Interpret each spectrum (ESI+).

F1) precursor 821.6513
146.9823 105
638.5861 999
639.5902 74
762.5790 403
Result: Likely formula C46H91N2O6P ([M+Na]+, ion C46H91N2NaO6P+). Likely class: Sphingolipids. (p = 0.99). Elutes at 22.6 min.
Peaks:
146.9823 = C2H5NaO4P+
762.5790 = C43H82NNaO6P+

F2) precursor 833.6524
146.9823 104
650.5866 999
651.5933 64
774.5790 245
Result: Likely formula C47H91N2O6P ([M+Na]+, ion C47H91N2NaO6P+). Likely class: Sphingolipids. (p = 1.00). Elutes at 22.5 min.
Peaks:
146.9823 = C2H5NaO4P+
774.5790 = C44H82NNaO6P+

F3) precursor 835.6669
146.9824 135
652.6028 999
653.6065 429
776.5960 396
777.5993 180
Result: [M+Na]+ of SM 42:2;O2, C47H93N2O6P. (p = 1.00). Elutes at 23.1 min.
Peaks:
146.9824 = C2H5NaO4P+
776.5960 = C44H84NNaO6P+

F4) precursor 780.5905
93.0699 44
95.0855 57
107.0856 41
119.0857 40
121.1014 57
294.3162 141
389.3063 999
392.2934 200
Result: Ion formula C45H83NO7P+; adduct and structure open. Likely class: Glycerophospholipids. (p = 1.00). Elutes at 22.8 min.
Peaks:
93.0699 = C7H9+
95.0855 = C7H11+
107.0856 = C8H11+
119.0857 = C9H11+
121.1014 = C9H13+
294.3162 = C20H40N+
389.3063 = C25H41O3+

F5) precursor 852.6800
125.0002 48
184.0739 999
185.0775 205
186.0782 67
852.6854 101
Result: ether phosphatidylcholine; PC O-42:4; C50H94NO7P; [M+H]+. Only the total of carbons and double bonds is known. Elutes at 22.9 min.
Peaks:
125.0002 = C2H6O4P+
184.0739 = C5H15NO4P+
852.6854 = precursor

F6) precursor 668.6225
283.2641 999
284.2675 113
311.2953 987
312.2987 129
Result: Best ion formula, uncertain: C41H82NO5+. Elutes at 23.7 min.
Peaks:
283.2641 = C18H35O2+
311.2953 = C20H39O2+

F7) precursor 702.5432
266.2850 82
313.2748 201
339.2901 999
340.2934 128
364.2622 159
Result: Likely formula C39H76NO7P ([M+H]+, ion C39H77NO7P+). Likely class: Glycerophospholipids. (p = 0.98). Elutes at 21.8 min.
Peaks:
266.2850 = C18H36N+
313.2748 = C19H37O3+
339.2901 = C21H39O3+

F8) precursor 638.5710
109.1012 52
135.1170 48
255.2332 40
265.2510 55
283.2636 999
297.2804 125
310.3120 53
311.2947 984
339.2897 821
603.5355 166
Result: Level 3: DG 18:1_18:1 | C39H72O5 | [M+NH4]+. Elutes at 23.4 min.
Peaks:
109.1012 = C8H13+
135.1170 = C10H15+
255.2332 = C16H31O2+
283.2636 = C18H35O2+
297.2804 = C19H37O2+
310.3120 = C20H40NO+
311.2947 = C20H39O2+
339.2897 = C21H39O3+
603.5355 = C39H71O4+

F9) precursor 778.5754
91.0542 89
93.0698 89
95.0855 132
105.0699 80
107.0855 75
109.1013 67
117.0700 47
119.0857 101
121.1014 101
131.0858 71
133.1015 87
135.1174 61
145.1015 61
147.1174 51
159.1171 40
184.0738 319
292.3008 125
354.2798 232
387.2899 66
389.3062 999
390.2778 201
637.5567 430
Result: Ion formula C45H81NO7P+; adduct and structure open. Likely class: Glycerophospholipids. (p = 1.00). Elutes at 21.7 min.
Peaks:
91.0542 = C7H7+
93.0698 = C7H9+
95.0855 = C7H11+
105.0699 = C8H9+
107.0855 = C8H11+
109.1013 = C8H13+
117.0700 = C9H9+
119.0857 = C9H11+
121.1014 = C9H13+
131.0858 = C10H11+
133.1015 = C10H13+
135.1174 = C10H15+
145.1015 = C11H13+
147.1174 = C11H15+
159.1171 = C12H15+
184.0738 = C5H15NO4P+
292.3008 = C20H38N+
354.2798 = C24H36NO+
387.2899 = C25H39O3+
389.3062 = C25H41O3+
637.5567 = C43H73O3+

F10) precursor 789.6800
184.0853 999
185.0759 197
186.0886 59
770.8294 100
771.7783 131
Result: No annotation. Elutes at 23.4 min.

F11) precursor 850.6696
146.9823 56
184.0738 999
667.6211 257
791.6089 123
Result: [M+H]+ of PC O-42:5, C50H92NO7P. (p = 0.95). Elutes at 23.9 min.
Peaks:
184.0738 = C5H15NO4P+

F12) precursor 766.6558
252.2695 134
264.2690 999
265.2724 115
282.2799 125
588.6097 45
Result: Likely formula C46H89NO8 ([M+H-H2O]+, ion C46H88NO7+). Likely class: Sphingolipids. (p = 0.99). Elutes at 23.5 min.
Peaks:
252.2695 = C17H34N+
264.2690 = C18H34N+
282.2799 = C18H36NO+
588.6097 = C40H78NO+

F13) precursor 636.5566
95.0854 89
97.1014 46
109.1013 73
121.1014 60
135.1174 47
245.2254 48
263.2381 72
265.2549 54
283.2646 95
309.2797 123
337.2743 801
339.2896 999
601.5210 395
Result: Level 3: DG 18:1_18:2 | C39H70O5 | [M+NH4]+. Elutes at 22.5 min.
Peaks:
95.0854 = C7H11+
97.1014 = C7H13+
109.1013 = C8H13+
121.1014 = C9H13+
135.1174 = C10H15+
245.2254 = C18H29+
263.2381 = C18H31O+
283.2646 = C18H35O2+
309.2797 = C20H37O2+
337.2743 = C21H37O3+
339.2896 = C21H39O3+
601.5210 = C39H69O4+

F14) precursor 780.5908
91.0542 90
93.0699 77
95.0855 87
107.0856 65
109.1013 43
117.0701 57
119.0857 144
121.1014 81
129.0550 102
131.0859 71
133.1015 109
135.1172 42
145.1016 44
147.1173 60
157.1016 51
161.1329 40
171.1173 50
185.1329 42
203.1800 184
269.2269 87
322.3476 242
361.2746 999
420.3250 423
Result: Ion formula C45H83NO7P+; adduct and structure open. Likely class: Glycerophospholipids. (p = 1.00). Elutes at 23.1 min.
Peaks:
91.0542 = C7H7+
93.0699 = C7H9+
95.0855 = C7H11+
107.0856 = C8H11+
109.1013 = C8H13+
117.0701 = C9H9+
119.0857 = C9H11+
121.1014 = C9H13+
129.0550 = C6H9O3+
131.0859 = C10H11+
133.1015 = C10H13+
135.1172 = C10H15+
145.1016 = C11H13+
147.1173 = C11H15+
157.1016 = C12H13+
161.1329 = C12H17+
171.1173 = C13H15+
185.1329 = C14H17+
203.1800 = C15H23+
269.2269 = C20H29+
322.3476 = C22H44N+
361.2746 = C23H37O3+

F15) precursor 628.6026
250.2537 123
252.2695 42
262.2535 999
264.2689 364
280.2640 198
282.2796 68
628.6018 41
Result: Level 3: Cer 42:3;O2 | C42H79NO3 | [M+H-H2O]+. Elutes at 23.7 min.
Peaks:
250.2537 = C17H32N+
252.2695 = C17H34N+
262.2535 = C18H32N+
264.2689 = C18H34N+
280.2640 = C18H34NO+
282.2796 = C18H36NO+
628.6018 = precursor

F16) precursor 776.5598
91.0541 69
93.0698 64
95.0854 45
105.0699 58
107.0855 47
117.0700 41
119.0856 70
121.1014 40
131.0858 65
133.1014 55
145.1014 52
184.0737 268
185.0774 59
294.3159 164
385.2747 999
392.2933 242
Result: Ion formula C45H79NO7P+; adduct and structure open. Likely class: Glycerophospholipids. (p = 1.00). Elutes at 21.6 min.
Peaks:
91.0541 = C7H7+
93.0698 = C7H9+
95.0854 = C7H11+
105.0699 = C8H9+
107.0855 = C8H11+
117.0700 = C9H9+
119.0856 = C9H11+
121.1014 = C9H13+
131.0858 = C10H11+
133.1014 = C10H13+
145.1014 = C11H13+
184.0737 = C5H15NO4P+
294.3159 = C20H40N+
385.2747 = C25H37O3+

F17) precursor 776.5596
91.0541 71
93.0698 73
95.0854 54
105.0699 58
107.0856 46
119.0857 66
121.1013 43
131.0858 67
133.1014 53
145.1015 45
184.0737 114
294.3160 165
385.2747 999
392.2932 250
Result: Ion formula C45H79NO7P+; adduct and structure open. Likely class: Glycerophospholipids. (p = 1.00). Elutes at 21.5 min.
Peaks:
91.0541 = C7H7+
93.0698 = C7H9+
95.0854 = C7H11+
105.0699 = C8H9+
107.0856 = C8H11+
119.0857 = C9H11+
121.1013 = C9H13+
131.0858 = C10H11+
133.1014 = C10H13+
145.1015 = C11H13+
184.0737 = C5H15NO4P+
294.3160 = C20H40N+
385.2747 = C25H37O3+

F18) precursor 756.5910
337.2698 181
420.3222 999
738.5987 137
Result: Ion formula C43H83NO7P+; adduct and structure open. Likely class: Glycerophospholipids. (p = 0.92). Elutes at 23.3 min.
Peaks:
420.3222 = C22H47NO4P+

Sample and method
Sample origin: Homo sapiens
Mass spectrometer: LTQ Velos ETD
Preparation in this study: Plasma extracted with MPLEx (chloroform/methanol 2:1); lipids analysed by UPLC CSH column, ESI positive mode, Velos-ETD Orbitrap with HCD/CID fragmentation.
Method: LC-MS/MS lipidomics, positive mode
Material: blood plasma
Dataset: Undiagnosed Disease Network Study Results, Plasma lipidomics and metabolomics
